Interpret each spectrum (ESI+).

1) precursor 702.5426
266.2846: 8.6 [C18H36N+]
311.2585: 9.6 [C19H35O3+]
313.2742: 22.0 [C19H37O3+]
339.2896: 100.0 [C21H39O3+]
364.2615: 14.4 [C18H39NO4P+]
Call: Likely formula C39H76NO7P ([M+H]+, ion C39H77NO7P+). Confidence 0.99. RT 1306 s.

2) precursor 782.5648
146.9818: 100.0 [C2H5NaO4P+]
184.0734: 36.2
185.0759: 4.8
467.2528: 5.9 [C23H41NaO6P+]
577.5187: 49.7
599.5010: 76.1
723.4935: 24.5 [C39H73NaO8P+ (loss of C3H9N)]
782.5681: 10.1 [precursor]
Call: Lipid PC 34:1 (C42H82NO8P, [M+Na]+); chains and positions are not fixed. Confidence 0.97. RT 1219 s.

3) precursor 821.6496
146.9820: 11.2 [C2H5NaO4P+]
184.0736: 5.3
638.5850: 100.0
639.5890: 10.7
762.5776: 38.2 [C43H82NNaO6P+ (loss of C3H9N)]
763.5812: 4.6
Call: Likely formula C46H91N2O6P ([M+Na]+, ion C46H91N2NaO6P+). Likely class: Sphingolipids. Confidence 0.99. RT 1368 s.

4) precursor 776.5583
91.0540: 7.0 [C7H7+]
93.0696: 7.2 [C7H9+]
95.0853: 4.9 [C7H11+]
105.0697: 5.6 [C8H9+]
107.0854: 4.8 [C8H11+]
119.0855: 6.8 [C9H11+]
121.1011: 4.4 [C9H13+]
131.0856: 6.4 [C10H11+]
133.1012: 5.1 [C10H13+]
184.0735: 41.1 [C5H15NO4P+]
185.0771: 6.6
294.3154: 15.9 [C20H40N+]
385.2741: 100.0 [C25H37O3+]
392.2926: 24.4 [C20H43NO4P+]
Call: Ion formula C45H79NO7P+; adduct and structure open. Likely class: Glycerophospholipids. Confidence 1.00. RT 1296 s.

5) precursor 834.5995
184.0746: 69.5
650.6234: 16.4 [C45H80NO+ (loss of C3H5O7P)]
651.6019: 11.0
773.8035: 11.8
774.6396: 100.0
775.6119: 62.0
Call: Level 3: PC 40:6 | C48H84NO8P | [M+H]+. RT 1197 s.

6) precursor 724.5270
91.0540: 13.0 [C7H7+]
93.0697: 10.4 [C7H9+]
95.0853: 11.3 [C7H11+]
105.0698: 12.0 [C8H9+]
107.0854: 9.0 [C8H11+]
117.0699: 6.9 [C9H9+]
119.0855: 18.7 [C9H11+]
121.1012: 10.6 [C9H13+]
129.0548: 14.7 [C6H9O3+]
131.0856: 9.1 [C10H11+]
133.1012: 13.7 [C10H13+]
147.1171: 7.1 [C11H15+]
157.1013: 6.7 [C12H13+]
203.1796: 22.5 [C15H23+]
266.2845: 30.0 [C18H36N+]
269.2265: 10.0 [C20H29+]
361.2740: 100.0 [C23H37O3+]
364.2613: 43.1 [C18H39NO4P+]
Call: Ion formula C41H75NO7P+; adduct and structure open. Confidence 1.00. RT 1208 s.

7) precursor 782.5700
146.9819: 11.2 [C2H5NaO4P+]
184.0734: 100.0
598.4896: 8.8
599.4933: 11.8
722.4820: 5.4
723.4845: 7.8
782.5610: 7.0 [precursor]
Call: Ion formula C42H82NNaO8P+; adduct and structure open. Likely class: Glycerophospholipids. Confidence 0.97. RT 1143 s.

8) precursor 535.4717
93.0696: 5.3 [C7H9+]
95.0853: 31.3 [C7H11+]
97.1009: 16.4 [C7H13+]
107.0854: 6.7 [C8H11+]
109.1011: 33.7 [C8H13+]
111.0803: 2.4 [C7H11O+]
111.1167: 9.2 [C8H15+]
121.1012: 24.8 [C9H13+]
123.1169: 14.8 [C9H15+]
135.1169: 19.8 [C10H15+]
137.1326: 4.9 [C10H17+]
149.1326: 6.9 [C11H17+]
153.1270: 1.8 [C10H17O+]
191.1796: 12.9 [C14H23+]
209.1901: 22.5 [C14H25O+]
235.2425: 2.6 [C17H31+]
253.2526: 10.7 [C17H33O+]
535.4721: 100.0 [precursor]
Call: Ion formula C34H63O4+; adduct and structure open. Likely class: Glycerolipids. Confidence 0.95. RT 1080 s.

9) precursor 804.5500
146.9820: 44.3 [C2H5NaO4P+]
184.0736: 15.0
599.5039: 24.5 [C39H67O4+]
621.4859: 100.0
745.4788: 43.2 [C41H71NaO8P+ (loss of C3H9N)]
804.5515: 23.3 [precursor]
Call: Likely formula C44H80NO8P ([M+Na]+, ion C44H80NNaO8P+). Likely class: Glycerophospholipids. Confidence 0.95. RT 1076 s.

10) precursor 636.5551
95.0851: 9.1 [C7H11+]
97.1011: 5.1 [C7H13+]
109.1007: 5.0 [C8H13+]
121.1008: 7.6 [C9H13+]
137.1339: 4.2
245.2297: 4.4
263.2358: 8.5 [C18H31O+]
265.2537: 6.6
283.2629: 9.7 [C18H35O2+]
309.2806: 11.7
337.2740: 89.7 [C21H37O3+]
339.2892: 100.0 [C21H39O3+]
443.4846: 4.3
546.6859: 4.2
601.5185: 31.6 [C39H69O4+ (loss of H2O + NH3)]
Call: [M+NH4]+ of DG 18:1_18:2, C39H70O5 (rule-based lipid annotation). RT 1354 s.

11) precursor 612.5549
95.0852: 10.3 [C7H11+]
109.1012: 7.6 [C8H13+]
121.1004: 4.6 [C9H13+]
123.1156: 4.3
135.1166: 5.3 [C10H15+]
239.2343: 5.5
255.2318: 26.8 [C16H31O2+]
264.2679: 14.6 [C18H34N+]
265.2503: 4.5
283.2631: 50.1 [C18H35O2+]
284.2657: 28.7
313.2737: 100.0 [C19H37O3+]
339.2892: 94.7 [C21H39O3+]
390.3774: 4.6
577.5184: 49.2 [C37H69O4+ (loss of H2O + NH3)]
Call: Level 3: DG 16:0_18:1 | C37H70O5 | [M+NH4]+. RT 1396 s.

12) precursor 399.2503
98.9840: 8.6 [H4O4P+]
101.0959: 13.7 [C6H13O+]
124.9998: 5.9 [C2H6O4P+]
143.0104: 20.0 [C2H8O5P+]
199.0731: 100.0 [C6H16O5P+]
243.0996: 4.0 [C8H20O6P+ (loss of C10H20O)]
296.2950: 4.1
299.1619: 20.6 [C12H28O6P+ (loss of C6H12O)]
Call: [M+H]+ of C18H39O7P. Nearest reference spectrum Tri(butoxyethyl)phosphate, CCCCOCCOP(=O)(OCCOCCCC)OCCOCCCC; the fit is partial, so an isomer is as likely. RT 1076 s.

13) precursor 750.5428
91.0540: 11.2 [C7H7+]
93.0697: 9.3 [C7H9+]
95.0853: 13.1 [C7H11+]
105.0698: 11.0 [C8H9+]
107.0855: 8.7 [C8H11+]
119.0855: 17.5 [C9H11+]
121.1013: 11.5 [C9H13+]
129.0547: 11.9 [C6H9O3+]
131.0855: 7.9 [C10H11+]
133.1012: 12.9 [C10H13+]
147.1170: 8.4 [C11H15+]
203.1796: 19.2 [C15H23+]
269.2265: 10.5 [C20H29+]
292.3002: 22.9 [C20H38N+]
361.2739: 100.0 [C23H37O3+]
364.2608: 11.5 [C18H39NO4P+]
387.2896: 53.2 [C25H39O3+]
390.2770: 37.8 [C20H41NO4P+]
Call: Ion formula C43H77NO7P+; adduct and structure open. Likely class: Glycerophospholipids. Confidence 1.00. RT 1219 s.

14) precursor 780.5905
93.0696: 4.2 [C7H9+]
95.0852: 4.4 [C7H11+]
121.1011: 4.6 [C9H13+]
294.3155: 10.9 [C20H40N+]
389.3054: 100.0 [C25H41O3+]
392.2924: 18.7 [C20H43NO4P+]
Call: Ion formula C45H83NO7P+; adduct and structure open. Likely class: Glycerophospholipids. Confidence 1.00. RT 1369 s.

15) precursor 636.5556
95.0852: 10.4 [C7H11+]
97.1005: 5.0 [C7H13+]
109.1009: 7.7 [C8H13+]
121.1011: 6.1 [C9H13+]
123.1167: 4.4 [C9H15+]
135.1173: 6.2 [C10H15+]
149.1324: 4.5 [C11H17+]
245.2269: 4.2 [C18H29+]
263.2372: 8.6 [C18H31O+]
265.2537: 5.1
283.2632: 8.3 [C18H35O2+]
309.2784: 9.3 [C20H37O2+]
337.2740: 89.1 [C21H37O3+]
339.2894: 100.0 [C21H39O3+]
601.5190: 32.7 [C39H69O4+ (loss of H2O + NH3)]
Call: Lipid: DG 18:1_18:2 (C39H70O5, [M+NH4]+). RT 1346 s.

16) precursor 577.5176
93.0696: 3.9 [C7H9+]
95.0852: 34.6 [C7H11+]
97.1009: 16.4 [C7H13+]
107.0854: 4.2 [C8H11+]
109.1011: 26.1 [C8H13+]
111.1167: 7.4 [C8H15+]
121.1011: 14.7 [C9H13+]
123.1168: 12.5 [C9H15+]
135.1169: 15.1 [C10H15+]
137.1325: 6.1 [C10H17+]
149.1324: 7.4 [C11H17+]
151.1480: 4.5 [C11H19+]
163.1481: 3.2 [C12H19+]
165.1637: 4.3 [C12H21+]
239.2370: 12.2 [C16H31O+]
247.2421: 9.1 [C18H31+]
265.2525: 17.3 [C18H33O+]
577.5188: 100.0 [precursor]
Call: Ion formula C37H69O4+; adduct and structure open. Likely class: Glycerolipids. Confidence 1.00. RT 1396 s.

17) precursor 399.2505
98.9840: 13.5
101.0958: 16.3
111.0440: 4.0
124.9997: 7.2 [C2H6O4P+]
143.0104: 24.8 [C2H8O5P+]
199.0730: 100.0 [C6H16O5P+]
296.2944: 4.3
299.1618: 16.3 [C12H28O6P+ (loss of C6H12O)]
Call: [M+H]+ of C18H39O7P. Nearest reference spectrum Tri(butoxyethyl)phosphate, CCCCOCCOP(=O)(OCCOCCCC)OCCOCCCC; the fit is partial, so an isomer is as likely. RT 1064 s.

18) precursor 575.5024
93.0697: 8.9 [C7H9+]
95.0853: 67.2 [C7H11+]
97.1010: 13.9 [C7H13+]
107.0855: 9.7 [C8H11+]
109.1012: 45.5 [C8H13+]
121.1012: 16.2 [C9H13+]
123.1169: 28.1 [C9H15+]
133.1013: 8.2 [C10H13+]
135.1170: 13.7 [C10H15+]
137.1327: 16.7 [C10H17+]
147.1172: 7.9 [C11H15+]
149.1327: 9.6 [C11H17+]
163.1484: 8.3 [C12H19+]
239.2374: 14.3 [C16H31O+]
245.2268: 10.0 [C18H29+]
263.2374: 29.9 [C18H31O+]
313.2742: 9.4 [C19H37O3+]
575.5040: 100.0 [precursor]
Call: Ion formula C37H67O4+; adduct and structure open. Likely class: Glycerolipids. Confidence 0.99. RT 1341 s.

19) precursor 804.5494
146.9818: 40.8 [C2H5NaO4P+]
184.0734: 8.6
313.2740: 8.1 [C19H37O3+]
489.2380: 4.7 [C25H39NaO6P+]
599.5035: 16.1 [C39H67O4+]
621.4857: 100.0
745.4787: 18.1 [C41H71NaO8P+ (loss of C3H9N)]
804.5513: 4.3 [precursor]
Call: Likely formula C44H80NO8P ([M+Na]+, ion C44H80NNaO8P+). Likely class: Glycerophospholipids. Confidence 0.95. RT 1123 s.

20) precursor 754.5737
93.0696: 5.0 [C7H9+]
95.0853: 9.8 [C7H11+]
107.0855: 5.7 [C8H11+]
109.1011: 6.0 [C8H13+]
121.1011: 10.2 [C9H13+]
129.0547: 8.6 [C6H9O3+]
133.1012: 4.0 [C10H13+]
135.1170: 6.2 [C10H15+]
159.1169: 5.2 [C12H15+]
184.0735: 7.3 [C5H15NO4P+]
205.1952: 6.0 [C15H25+]
271.2421: 6.7 [C20H31+]
294.3155: 17.7 [C20H40N+]
363.2898: 100.0 [C23H39O3+]
392.2928: 26.9 [C20H43NO4P+]
Call: Ion formula C43H81NO7P+; adduct and structure open. Likely class: Glycerophospholipids. Confidence 1.00. RT 1353 s.

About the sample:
Acquired on: LTQ Velos ETD
Method: LC-MS/MS lipidomics, positive mode
Run type: pooled QC
Project: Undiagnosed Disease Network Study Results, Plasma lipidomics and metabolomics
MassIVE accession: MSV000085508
